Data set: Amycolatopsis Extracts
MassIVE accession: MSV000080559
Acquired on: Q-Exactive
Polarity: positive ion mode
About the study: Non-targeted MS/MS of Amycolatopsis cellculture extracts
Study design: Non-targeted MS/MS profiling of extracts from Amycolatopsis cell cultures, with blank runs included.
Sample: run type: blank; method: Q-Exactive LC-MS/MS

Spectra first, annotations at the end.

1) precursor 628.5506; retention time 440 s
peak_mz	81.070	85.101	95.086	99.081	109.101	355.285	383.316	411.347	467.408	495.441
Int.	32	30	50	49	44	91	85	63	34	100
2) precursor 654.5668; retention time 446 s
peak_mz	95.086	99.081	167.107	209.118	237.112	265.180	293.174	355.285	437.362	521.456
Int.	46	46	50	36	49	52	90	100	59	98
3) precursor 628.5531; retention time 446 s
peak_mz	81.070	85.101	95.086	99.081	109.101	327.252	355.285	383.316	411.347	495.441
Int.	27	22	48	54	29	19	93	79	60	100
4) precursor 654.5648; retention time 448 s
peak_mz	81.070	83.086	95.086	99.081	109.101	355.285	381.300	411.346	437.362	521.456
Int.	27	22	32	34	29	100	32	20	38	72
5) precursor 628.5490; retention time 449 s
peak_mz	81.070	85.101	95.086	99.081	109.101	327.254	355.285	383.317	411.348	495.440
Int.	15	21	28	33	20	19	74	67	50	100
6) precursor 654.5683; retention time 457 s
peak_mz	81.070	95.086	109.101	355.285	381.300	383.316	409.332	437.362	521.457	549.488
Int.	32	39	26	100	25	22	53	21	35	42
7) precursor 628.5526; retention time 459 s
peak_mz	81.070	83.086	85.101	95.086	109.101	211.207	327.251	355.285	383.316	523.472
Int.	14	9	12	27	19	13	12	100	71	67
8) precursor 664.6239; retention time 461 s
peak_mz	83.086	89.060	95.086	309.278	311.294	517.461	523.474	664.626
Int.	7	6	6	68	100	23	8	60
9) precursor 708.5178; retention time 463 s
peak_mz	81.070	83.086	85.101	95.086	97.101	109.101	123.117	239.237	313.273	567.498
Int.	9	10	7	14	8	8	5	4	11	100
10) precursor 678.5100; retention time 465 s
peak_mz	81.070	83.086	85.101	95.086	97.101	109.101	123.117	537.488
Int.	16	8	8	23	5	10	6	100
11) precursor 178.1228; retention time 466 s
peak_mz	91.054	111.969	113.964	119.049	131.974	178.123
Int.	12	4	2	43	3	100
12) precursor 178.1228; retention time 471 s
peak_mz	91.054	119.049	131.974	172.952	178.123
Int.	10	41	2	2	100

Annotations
1 (628.5506): Lipid: TG 34:0 (C37H70O6, [M+NH4]+).
2 (654.5668): [M+NH4]+ of TG 36:1, C39H72O6 (rule-based lipid annotation).
3 (628.5531): Assigned ions: 495.441 C31H59O4+, 411.347 C25H47O4+, 383.316 C23H43O4+, 355.285 C21H39O4+, 99.081 C6H11O+, 95.086 C7H11+. [M+NH4]+ of TG 34:0, C37H70O6 (rule-based lipid annotation).
4 (654.5648): [M+NH4]+ of TG 36:1, C39H72O6 (rule-based lipid annotation).
5 (628.5490): Fragment formulas: 495.440 C31H59O4+, 383.317 C23H43O4+, 355.285 C21H39O4+. Level 3: TG 34:0 | C37H70O6 | [M+NH4]+.
6 (654.5683): Main product ions: 549.488 C35H65O4+, 409.332 C25H45O4+, 355.285 C21H39O4+. triacylglycerol; TG 36:1; C39H72O6; [M+NH4]+.
7 (628.5526): Likely formula C37H70O6 ([M+NH4]+, ion C37H74NO6+).
8 (664.6239): Likely formula C42H82NO4 ([M]+, ion C42H82NO4+).
Ranked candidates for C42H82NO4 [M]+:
0.21 CCCCCCCCC=CCCCCCCCC(=O)OCC[N+](C)(C)CCOC(=O)CCCCCCCCCCCCCCCCC (in silico)
0.79 not listed
9 (708.5178): Composition C37H75NO9P+; not identified further.
10 (678.5100): Level 3: PE 31:0 | C36H72NO8P | [M+H]+.
11 (178.1228): Composition C11H16NO+; not identified further.
Ranked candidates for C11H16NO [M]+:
0.31 trimethyl(phenacyl)azanium, C[N+](C)(C)CC(=O)c1ccccc1
0.69 not listed
12 (178.1228): Assigned ions: 119.049 C8H7O+, 91.054 C7H7+. Composition C11H16NO+; not identified further.
Ranked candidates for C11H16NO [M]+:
0.14 trimethyl(phenacyl)azanium, C[N+](C)(C)CC(=O)c1ccccc1
0.09 (2-formylphenyl)methyl-trimethylazanium, C[N+](C)(C)Cc1ccccc1C=O
0.07 trimethyl-(4-methylbenzoyl)azanium, Cc1ccc(C(=O)[N+](C)(C)C)cc1
0.06 [(E)-2-(4-hydroxyphenyl)ethenyl]-trimethylazanium, C[N+](C)(C)C=Cc1ccc(O)cc1
0.64 not listed
